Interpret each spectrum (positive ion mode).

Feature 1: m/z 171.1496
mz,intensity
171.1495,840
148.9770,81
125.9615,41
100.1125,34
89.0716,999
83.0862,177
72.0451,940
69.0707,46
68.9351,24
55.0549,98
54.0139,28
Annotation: Fragment formulas: 89.0716 C3H9N2O+, 83.0862 C6H11+, 72.0451 C3H6NO+, 55.0549 C4H7+. Likely formula C9H18N2O ([M+H]+, ion C9H19N2O+). RT = 10.5 min.
Possible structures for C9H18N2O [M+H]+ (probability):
- 0.28 3-Cyclohexyl-1,1-dimethylurea, CN(C)C(=O)NC1CCCCC1
- 0.72 none of these

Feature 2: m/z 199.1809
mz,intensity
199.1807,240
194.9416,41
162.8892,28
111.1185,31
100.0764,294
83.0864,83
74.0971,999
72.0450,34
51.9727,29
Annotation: Assigned ions: 100.0764 C5H10NO+, 83.0864 C6H11+, 74.0971 C4H12N+. Likely formula C11H22N2O ([M+H]+, ion C11H23N2O+). RT = 10.3 min.
Possible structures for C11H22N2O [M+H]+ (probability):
- 0.20 3-cyclohexyl-1,1-diethylurea, CCN(CC)C(=O)NC1CCCCC1
- 0.80 none of these

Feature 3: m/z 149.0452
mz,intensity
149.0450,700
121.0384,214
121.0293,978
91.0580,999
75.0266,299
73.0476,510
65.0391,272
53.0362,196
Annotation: Unknown. RT = 10.4 min

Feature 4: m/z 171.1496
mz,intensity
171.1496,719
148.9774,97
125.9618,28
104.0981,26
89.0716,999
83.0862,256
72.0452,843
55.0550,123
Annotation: Fragments: 89.0716 C3H9N2O+, 83.0862 C6H11+, 72.0452 C3H6NO+, 55.0550 C4H7+. Likely formula C9H18N2O ([M+H]+, ion C9H19N2O+). RT = 10.4 min.
Possible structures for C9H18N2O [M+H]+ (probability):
- 0.28 3-Cyclohexyl-1,1-dimethylurea, CN(C)C(=O)NC1CCCCC1
- 0.72 none of these

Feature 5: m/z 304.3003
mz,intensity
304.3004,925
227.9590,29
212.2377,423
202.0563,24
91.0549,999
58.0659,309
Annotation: Fragment formulas: 212.2377 C14H30N+, 91.0549 C7H7+, 58.0659 C3H8N+. [M]+ of C21H38N: Benzododecinium, CCCCCCCCCCCC[N+](C)(C)Cc1ccccc1, or an isomer much like it. RT = 10.4 min.
Possible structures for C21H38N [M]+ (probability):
- 0.97 Benzododecinium, CCCCCCCCCCCC[N+](C)(C)Cc1ccccc1
- 0.03 none of these

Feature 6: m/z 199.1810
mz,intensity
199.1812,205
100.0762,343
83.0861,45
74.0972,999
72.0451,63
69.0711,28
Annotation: Assigned ions: 100.0762 C5H10NO+, 74.0972 C4H12N+, 72.0451 C3H6NO+. Likely formula C11H22N2O ([M+H]+, ion C11H23N2O+). RT = 10.4 min.
Possible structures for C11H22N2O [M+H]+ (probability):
- 0.20 3-cyclohexyl-1,1-diethylurea, CCN(CC)C(=O)NC1CCCCC1
- 0.80 none of these

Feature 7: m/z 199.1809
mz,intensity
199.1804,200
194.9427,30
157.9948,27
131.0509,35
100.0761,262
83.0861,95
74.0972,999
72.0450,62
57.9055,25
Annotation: Main product ions: 100.0761 C5H10NO+, 83.0861 C6H11+, 74.0972 C4H12N+, 72.0450 C3H6NO+. Likely formula C11H22N2O ([M+H]+, ion C11H23N2O+). RT = 10.4 min.
Possible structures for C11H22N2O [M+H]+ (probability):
- 0.20 3-cyclohexyl-1,1-diethylurea, CCN(CC)C(=O)NC1CCCCC1
- 0.80 none of these

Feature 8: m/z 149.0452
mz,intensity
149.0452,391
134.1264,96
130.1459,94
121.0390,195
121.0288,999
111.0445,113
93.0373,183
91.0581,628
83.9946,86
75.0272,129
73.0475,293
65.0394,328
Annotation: Not annotated. RT = 10.2 min

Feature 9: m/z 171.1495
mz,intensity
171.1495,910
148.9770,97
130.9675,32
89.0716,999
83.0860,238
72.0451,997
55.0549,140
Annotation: Fragments: 89.0716 C3H9N2O+, 83.0860 C6H11+, 72.0451 C3H6NO+, 55.0549 C4H7+. Likely formula C9H18N2O ([M+H]+, ion C9H19N2O+). RT = 10.3 min.
Possible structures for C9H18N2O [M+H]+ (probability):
- 0.28 3-Cyclohexyl-1,1-dimethylurea, CN(C)C(=O)NC1CCCCC1
- 0.72 none of these

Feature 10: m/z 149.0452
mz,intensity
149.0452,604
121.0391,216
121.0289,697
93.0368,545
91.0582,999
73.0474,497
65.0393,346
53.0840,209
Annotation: Unassigned. RT = 10.3 min

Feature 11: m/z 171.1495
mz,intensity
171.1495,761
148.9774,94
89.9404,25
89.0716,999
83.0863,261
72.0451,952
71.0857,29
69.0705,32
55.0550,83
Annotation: Fragments: 89.0716 C3H9N2O+, 83.0863 C6H11+, 72.0451 C3H6NO+, 55.0550 C4H7+. Likely formula C9H18N2O ([M+H]+, ion C9H19N2O+). RT = 10.2 min.
Possible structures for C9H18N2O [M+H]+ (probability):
- 0.28 3-Cyclohexyl-1,1-dimethylurea, CN(C)C(=O)NC1CCCCC1
- 0.72 none of these

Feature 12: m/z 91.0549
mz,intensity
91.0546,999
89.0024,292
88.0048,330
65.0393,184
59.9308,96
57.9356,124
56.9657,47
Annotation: No annotation. RT = 10.2 min

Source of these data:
Organism or sample type: Synechococcus elongatus
MS platform: Q Exactive HF
Preparation in this study: Cell pellets from exponentially growing cultures extracted with 20% or 80% MeOH; CutA protein flow-injected with extract; Q Exactive HF.
Study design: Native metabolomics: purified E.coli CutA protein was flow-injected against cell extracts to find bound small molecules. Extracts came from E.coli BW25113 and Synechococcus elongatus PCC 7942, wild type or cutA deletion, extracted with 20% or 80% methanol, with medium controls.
Sample metadata: genotype: wild type; treatment: CutA protein flow injection; extract: 80% methanol
Data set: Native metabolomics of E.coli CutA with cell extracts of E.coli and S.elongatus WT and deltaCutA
Tags: CutA, native metabolomics
